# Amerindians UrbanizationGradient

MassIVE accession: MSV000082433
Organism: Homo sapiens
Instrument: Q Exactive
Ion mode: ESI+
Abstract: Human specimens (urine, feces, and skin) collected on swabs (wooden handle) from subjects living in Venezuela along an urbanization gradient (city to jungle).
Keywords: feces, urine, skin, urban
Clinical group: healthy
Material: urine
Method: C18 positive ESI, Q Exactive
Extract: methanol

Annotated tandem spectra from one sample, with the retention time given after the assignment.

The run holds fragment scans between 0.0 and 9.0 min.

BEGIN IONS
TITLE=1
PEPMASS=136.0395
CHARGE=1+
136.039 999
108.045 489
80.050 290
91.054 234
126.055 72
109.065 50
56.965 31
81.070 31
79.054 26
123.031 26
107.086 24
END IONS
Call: The ion is C7H6NO2+. Confidence 0.98. Observed at 0.82 min.
Peak formulas, by exact mass: 80.050 C5H6N+ loss of C2O2; 108.045 C6H6NO+ loss of CO; 136.039 C7H6NO2+ (precursor)

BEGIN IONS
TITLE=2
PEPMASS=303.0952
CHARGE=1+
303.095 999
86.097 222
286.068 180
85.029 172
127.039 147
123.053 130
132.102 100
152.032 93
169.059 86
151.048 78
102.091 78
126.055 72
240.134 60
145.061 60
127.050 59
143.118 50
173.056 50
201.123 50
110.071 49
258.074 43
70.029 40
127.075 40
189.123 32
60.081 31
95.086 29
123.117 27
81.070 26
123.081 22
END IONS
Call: Ion C13H16N2NaO5+, likely [M+Na]+ of C13H16N2O5; structure open. Class: Carboxylic acids and derivatives. Confidence 0.99. Observed at 0.61 min.
Peak formulas, by exact mass: 60.081 C3H10N+; 70.029 C3H4NO+; 81.070 C6H9+; 85.029 C4H5O2+; 86.097 C5H12N+; 95.086 C7H11+; 102.091 C5H12NO+; 123.053 C4H8N2NaO+; 123.081 C8H11O+; 123.117 C9H15+; 126.055 C6H8NO2+; 127.039 C6H7O3+; 127.050 C5H7N2O2+; 127.075 C7H11O2+; 145.061 C5H9N2O3+; 151.048 C5H8N2NaO2+; 152.032 C5H7NNaO3+; 169.059 C5H10N2NaO3+; 173.056 C6H9N2O4+; 258.074 C12H13NNaO4+ loss of CH3NO; 286.068 C13H13NNaO5+ loss of NH3; 303.095 C13H16N2NaO5+ (precursor)
Candidates for C13H16N2O5 [M+Na]+, with the chance of each: 3-hydroxyphenylacetoylglutamine, NC(=O)CCC(NC(=O)Cc1cccc(O)c1)C(=O)O (0.13); NC(=O)CCC(NC(=O)Cc1ccc(O)cc1)C(=O)O (in silico) (0.03); other (0.84)

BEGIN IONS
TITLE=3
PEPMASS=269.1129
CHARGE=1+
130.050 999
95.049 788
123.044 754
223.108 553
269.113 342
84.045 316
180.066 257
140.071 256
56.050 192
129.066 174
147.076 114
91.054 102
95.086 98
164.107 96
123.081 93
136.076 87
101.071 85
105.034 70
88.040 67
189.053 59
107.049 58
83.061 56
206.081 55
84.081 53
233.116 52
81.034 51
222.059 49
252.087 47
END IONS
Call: Ion C12H17N2O5+, likely [M+H]+ of C12H16N2O5; structure open. Class: Carboxylic acids and derivatives. Confidence 0.93. Observed at 1.43 min.
Peak formulas, by exact mass: 56.050 C3H6N+; 81.034 C5H5O+; 83.061 C4H7N2+; 84.045 C4H6NO+; 84.081 C5H10N+; 88.040 C3H6NO2+; 91.054 C7H7+; 95.049 C6H7O+; 95.086 C7H11+; 101.071 C4H9N2O+; 105.034 C7H5O+; 107.049 C7H7O+; 123.044 C7H7O2+; 123.081 C8H11O+; 129.066 C5H9N2O2+; 130.050 C5H8NO3+; 136.076 C8H10NO+; 140.071 C7H10NO2+; 147.076 C5H11N2O3+; 164.107 C10H14NO+; 180.066 C9H10NO3+ loss of C3H7NO2; 206.081 C11H12NO3+ loss of CH5NO2; 223.108 C11H15N2O3+ loss of CH2O2; 252.087 C12H14NO5+ loss of NH3; 269.113 C12H17N2O5+ (precursor)

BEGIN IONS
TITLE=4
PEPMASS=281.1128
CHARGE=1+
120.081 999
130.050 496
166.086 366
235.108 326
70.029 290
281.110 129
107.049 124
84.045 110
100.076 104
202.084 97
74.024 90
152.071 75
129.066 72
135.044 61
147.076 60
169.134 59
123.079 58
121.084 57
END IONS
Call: Ion C13H17N2O5+, likely [M+H]+ of C13H16N2O5; structure open. Class: Carboxylic acids and derivatives. Confidence 0.96. Observed at 0.94 min.
Peak formulas, by exact mass: 70.029 C3H4NO+; 74.024 C2H4NO2+; 84.045 C4H6NO+; 100.076 C5H10NO+; 107.049 C7H7O+; 120.081 C8H10N+; 129.066 C5H9N2O2+; 130.050 C5H8NO3+; 135.044 C8H7O2+; 147.076 C5H11N2O3+; 152.071 C8H10NO2+; 166.086 C9H12NO2+; 235.108 C12H15N2O3+ loss of CH2O2; 281.110 C13H17N2O5+ (precursor)
Candidates for C13H16N2O5 [M+H]+, with the chance of each: 3-hydroxyphenylacetoylglutamine, NC(=O)CCC(NC(=O)Cc1cccc(O)c1)C(=O)O (0.10); NC(=O)CCC(NC(=O)Cc1ccc(O)cc1)C(=O)O (in silico) (0.06); other (0.84)

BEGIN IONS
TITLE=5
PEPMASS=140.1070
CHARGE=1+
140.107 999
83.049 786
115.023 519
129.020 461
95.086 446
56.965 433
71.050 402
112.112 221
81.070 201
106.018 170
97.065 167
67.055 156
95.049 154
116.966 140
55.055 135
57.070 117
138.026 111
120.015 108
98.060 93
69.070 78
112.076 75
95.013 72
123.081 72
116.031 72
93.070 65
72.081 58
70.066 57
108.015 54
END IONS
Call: The ion is C8H14NO+. Confidence 0.99. Observed at 1.08 min.
Peak formulas, by exact mass: 55.055 C4H7+ loss of C4H7NO; 57.070 C4H9+ loss of C4H5NO; 67.055 C5H7+ loss of C3H7NO; 69.070 C5H9+ loss of C3H5NO; 70.066 C4H8N+ loss of C4H6O; 71.050 C4H7O+ loss of C4H7N; 72.081 C4H10N+ loss of C4H4O; 81.070 C6H9+ loss of C2H5NO; 83.049 C5H7O+ loss of C3H7N; 93.070 C7H9+ loss of CH5NO; 95.049 C6H7O+ loss of C2H7N; 95.086 C7H11+ loss of CH3NO; 97.065 C6H9O+ loss of C2H5N; 98.060 C5H8NO+ loss of C3H6; 112.076 C6H10NO+ loss of C2H4; 112.112 C7H14N+ loss of CO; 123.081 C8H11O+ loss of NH3; 140.107 C8H14NO+ (precursor)

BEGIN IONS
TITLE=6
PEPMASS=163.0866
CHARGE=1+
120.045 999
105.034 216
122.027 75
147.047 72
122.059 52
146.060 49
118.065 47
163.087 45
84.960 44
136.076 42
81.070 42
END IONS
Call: Ion C9H11N2O+, likely [M+H]+ of C9H10N2O; structure open. Confidence 0.97. Observed at 0.56 min.
Peak formulas, by exact mass: 81.070 C6H9+ loss of C3H2N2O; 105.034 C7H5O+ loss of C2H6N2; 118.065 C8H8N+ loss of CH3NO; 120.045 C7H6NO+ loss of C2H5N; 136.076 C8H10NO+ loss of HCN; 146.060 C9H8NO+ loss of NH3; 163.087 C9H11N2O+ (precursor)
Candidates for C9H10N2O [M+H]+, with the chance of each: 2-amino-1-(4-aminophenyl)prop-2-en-1-one, C=C(N)C(=O)c1ccc(N)cc1 (0.13); 2-(4,5-dihydro-1H-imidazol-2-yl)phenol, Oc1ccccc1C1=NCCN1 (0.06); (4-aminophenyl)-(aziridin-1-yl)methanone, Nc1ccc(C(=O)N2CC2)cc1 (in silico) (0.06); other (0.75)

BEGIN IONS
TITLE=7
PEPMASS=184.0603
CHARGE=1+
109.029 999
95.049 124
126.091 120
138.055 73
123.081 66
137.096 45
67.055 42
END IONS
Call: The ion is C8H10NO4+. Class: Carboxylic acids and derivatives. Confidence 1.00. Observed at 1.16 min.
Peak formulas, by exact mass: 67.055 C5H7+; 95.049 C6H7O+ loss of C2H3NO3; 109.029 C6H5O2+ loss of C2H5NO2; 138.055 C7H8NO2+ loss of CH2O2
